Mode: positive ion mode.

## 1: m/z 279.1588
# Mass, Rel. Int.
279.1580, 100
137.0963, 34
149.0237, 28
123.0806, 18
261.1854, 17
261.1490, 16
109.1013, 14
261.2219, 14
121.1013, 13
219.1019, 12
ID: The ion is C16H23O4+. RT 132 s.
Fragment ions: 109.1013 = C8H13+ (loss of C8H10O4); 121.1013 = C9H13+ (loss of C7H10O4); 123.0806 = C8H11O+ (loss of C8H12O3); 137.0963 = C9H13O+ (loss of C7H10O3); 149.0237 = C8H5O3+ (loss of C8H18O); 219.1019 = C13H15O3+ (loss of C3H8O); 261.1490 = C16H21O3+ (loss of H2O); 279.1580 = precursor

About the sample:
Organism: Homo sapiens
MS platform: LTQ Orbitrap Velos
Method: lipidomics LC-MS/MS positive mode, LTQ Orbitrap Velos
Treatment: mock infection (no virus)
Extract: chloroform/methanol lipid phase (MPLEx)
Time: 8 h
Material: hepatocarcinoma cell line cells
Study: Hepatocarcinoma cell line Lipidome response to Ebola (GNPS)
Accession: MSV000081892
